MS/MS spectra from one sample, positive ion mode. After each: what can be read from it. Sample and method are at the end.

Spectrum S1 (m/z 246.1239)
strong (>30%): 228.113 [C13H14N3O+] 204.113 [C11H14N3O+] 104.050 [C7H6N+] 83.061 [C4H7N2+]
medium (5-30%): 246.123 [C13H16N3O2+ precursor] 187.087 [C11H11N2O+ (*c1c(C)n(C)n(-c2ccccc2)c1=O)] 159.092 [C10H11N2+] 94.066 [C6H8N+] 56.050 [C3H6N+]
weak (<5%): 213.090 173.071 [C10H9N2O+] 172.063 146.060 [C9H8NO+] 145.076 [C9H9N2+] 85.077 [C4H9N2+]
ID: Level 2: 4-Acetamidoantipyrine | C13H15N3O2 | [M+H]+ | n1(C)c(C)c(NC(C)=O)c(=O)n1-c1ccccc1 No standard was run, so an isomer is possible. Belongs to Azoles. Observed at 150 s.

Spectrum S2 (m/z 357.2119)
strong (>30%): 133.086 [C6H13O3+] 89.060 [C4H9O2+]
medium (5-30%): 145.086 [C7H13O3+] 101.060 [C5H9O2+] 87.045 [C4H7O2+] 74.097 57.034 [C3H5O+]
weak (<5%): 151.096 107.071 75.100 59.050 [C3H7O+]
ID: C15H33O9+; most likely C15H32O9 as [M+H]+. No structure assigned. Likely class: Glycerolipids. Estimated probability 0.99. Observed at 140 s.
Ranked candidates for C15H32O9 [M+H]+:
0.16 1,3-bis[2-[2-(2-hydroxyethoxy)ethoxy]ethoxy]propan-2-ol, OCCOCCOCCOCC(O)COCCOCCOCCO
0.84 none of these

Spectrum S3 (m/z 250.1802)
strong (>30%): 250.180 [C15H24NO2+ precursor] 158.118 [C8H16NO2+] 91.055 [C7H7+]
medium (5-30%): 58.066 [C3H8N+]
weak (<5%): 232.170 232.134 219.867
ID: C15H24NO2+; most likely C15H24NO2 as [M]+. No structure assigned. Likely class: Benzene and substituted derivatives. Estimated probability 0.91. Observed at 145 s.
Ranked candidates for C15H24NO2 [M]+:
0.23 C[N+](C)(CCCCCC(=O)O)Cc1ccccc1 (in silico)
0.77 none of these

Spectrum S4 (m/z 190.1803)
strong (>30%): 190.180 [C10H24NO2+ precursor] 142.159 [C9H20N+]
medium (5-30%): 130.123 [C7H16NO+] 100.113 [C6H14N+] 74.061 [C3H8NO+]
weak (<5%): 172.170 [C10H22NO+] 134.117 [C6H16NO2+] 116.107 [C6H14NO+] 88.076 [C4H10NO+] 57.070 56.050 [C3H6N+]
ID: C10H24NO2+; most likely C10H23NO2 as [M+H]+. No structure assigned. Likely class: Organonitrogen compounds. Estimated probability 0.78. Observed at 140 s.
Ranked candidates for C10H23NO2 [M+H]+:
0.08 N-butyl-N-(2-hydroxyethyl)butan-1-amine oxide, CCCC[N+]([O-])(CCO)CCCC (in silico)
0.04 2-(dibutylamino)ethane-1,1-diol, CCCCN(CCCC)CC(O)O
0.88 none of these

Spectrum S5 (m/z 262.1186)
strong (>30%): 262.117 [C13H16N3O3+ precursor] 214.097 [C12H12N3O+] 204.114 [C11H14N3O+] 56.050 [C3H6N+]
medium (5-30%): 244.135 244.108 [C13H14N3O2+] 234.124 [C12H16N3O2+] 104.050 [C7H6N+] 85.077 [C4H9N2+] 83.061 [C4H7N2+] 74.097 60.081 [C3H10N+]
weak (<5%): 220.107 216.113 187.086 175.087 147.091 115.054 110.929 83.086
ID: C13H16N3O3+; most likely C13H15N3O3 as [M+H]+. No structure assigned. Likely class: Azoles. Estimated probability 1.00. Observed at 136 s.
Ranked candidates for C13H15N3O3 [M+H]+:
0.16 Cc1c(NC(=O)CO)c(=O)n(-c2ccccc2)n1C (in silico)
0.84 none of these

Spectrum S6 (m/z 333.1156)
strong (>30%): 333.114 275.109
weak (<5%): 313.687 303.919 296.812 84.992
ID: Not annotated. Observed at 143 s.

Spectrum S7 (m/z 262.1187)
strong (>30%): 262.116 [C13H16N3O3+ precursor] 214.098 [C12H12N3O+] 204.114 [C11H14N3O+] 85.076 [C4H9N2+]
medium (5-30%): 244.133 244.107 234.123 [C12H16N3O2+] 221.780 202.086 [C12H12NO2+] 193.097 [C10H13N2O2+] 141.066 [C6H9N2O2+] 124.113 113.072 [C5H9N2O+] 104.050 [C7H6N+] 103.039 [C4H7O3+] 83.061 [C4H7N2+] 58.066 [C3H8N+] 56.958 56.050 [C3H6N+]
ID: C13H16N3O3+; most likely C13H15N3O3 as [M+H]+. No structure assigned. Likely class: Azoles. Estimated probability 0.96. Observed at 142 s.
Ranked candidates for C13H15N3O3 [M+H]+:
0.16 Cc1c(NC(=O)CO)c(=O)n(-c2ccccc2)n1C (in silico)
0.84 none of these

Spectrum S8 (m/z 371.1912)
strong (>30%): 103.039 [C4H7O3+] 101.060 [C5H9O2+] 89.060 [C4H9O2+] 57.034 [C3H5O+]
medium (5-30%): 285.010 145.085 [C7H13O3+] 133.086 [C6H13O3+] 99.044 [C5H7O2+] 91.058 87.044 [C4H7O2+] 74.097 73.047 59.050 [C3H7O+]
weak (<5%): 355.067 339.179 239.862 151.958 131.070 [C6H11O3+] 77.876
ID: C15H31O10+; most likely C15H30O10 as [M+H]+. No structure assigned. Estimated probability 0.98. Observed at 139 s.

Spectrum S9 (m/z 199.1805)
strong (>30%): 100.076 [C5H10NO+] 74.097 [C4H12N+]
medium (5-30%): 199.180 [C11H23N2O+ precursor] 157.072 140.107 [C8H14NO+] 83.086 [C6H11+] 72.045 [C3H6NO+]
weak (<5%): 181.085 163.075 153.066 143.085 139.074 139.039 135.081 111.081 109.101 109.065 95.049 93.070 69.070 62.094
ID: C11H23N2O+; most likely C11H22N2O as [M+H]+. No structure assigned. Likely class: Organic carbonic acids and derivatives. Estimated probability 0.93. Observed at 135 s.
Ranked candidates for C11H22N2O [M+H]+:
0.20 3-cyclohexyl-1,1-diethylurea, CCN(CC)C(=O)NC1CCCCC1
0.80 none of these

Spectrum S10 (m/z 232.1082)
strong (>30%): 232.109 [C12H14N3O2+ precursor] 214.097 [C12H12N3O+] 204.113 [C11H14N3O+] 104.050 [C7H6N+] 83.061 [C4H7N2+] 56.050 [C3H6N+]
medium (5-30%): 187.086 [C11H11N2O+] 173.071 [C10H9N2O+] 159.092 [C10H11N2+] 145.076 [C9H9N2+] 111.056 [C5H7N2O+] 94.066 [C6H8N+] 85.077 [C4H9N2+]
weak (<5%): 221.741 199.074 190.098 189.090 174.128 146.060 [C9H8NO+] 104.107 95.049 81.034 58.066 [C3H8N+]
ID: 4-Formylaminoantipyrine, C12H13N3O2, [M+H]+, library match (level 2). SMILES Cc1c(NC=O)c(=O)n(-c2ccccc2)n1C. (Organoheterocyclic compounds > Azoles). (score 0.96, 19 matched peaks). Observed at 146 s.

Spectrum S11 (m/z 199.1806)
strong (>30%): 100.076 [C5H10NO+] 74.097 [C4H12N+]
medium (5-30%): 199.180 [C11H23N2O+ precursor] 182.027 83.086 [C6H11+] 72.045 [C3H6NO+]
weak (<5%): 197.105 194.943 171.117 171.080 143.056 139.075 126.079 125.071 125.060 117.103 108.045 107.087 98.106 95.049 [C6H7O+] 93.070 87.092 70.973 57.071 56.073
ID: C11H23N2O+; most likely C11H22N2O as [M+H]+. No structure assigned. Likely class: Organic carbonic acids and derivatives. Estimated probability 0.91. Observed at 152 s.
Ranked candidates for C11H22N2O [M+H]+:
0.20 3-cyclohexyl-1,1-diethylurea, CCN(CC)C(=O)NC1CCCCC1
0.80 none of these

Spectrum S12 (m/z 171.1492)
strong (>30%): 171.149 [C9H19N2O+ precursor] 89.071 [C3H9N2O+] 72.045 [C3H6NO+]
medium (5-30%): 148.977 83.086 [C6H11+] 55.055 [C4H7+]
weak (<5%): 156.093 128.063 111.045 69.070
ID: C9H19N2O+; most likely C9H18N2O as [M+H]+. No structure assigned. Estimated probability 0.90. Observed at 136 s.
Ranked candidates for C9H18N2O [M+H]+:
0.24 3-Cyclohexyl-1,1-dimethylurea, CN(C)C(=O)NC1CCCCC1
0.76 none of these

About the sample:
Source given for the study: environmental samples
Mass spectrometer: Q Exactive HF
Preparation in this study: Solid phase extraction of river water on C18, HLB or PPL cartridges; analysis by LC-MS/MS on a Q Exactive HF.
Extract: PPL solid phase extraction
Material: river water dissolved organic matter
Study: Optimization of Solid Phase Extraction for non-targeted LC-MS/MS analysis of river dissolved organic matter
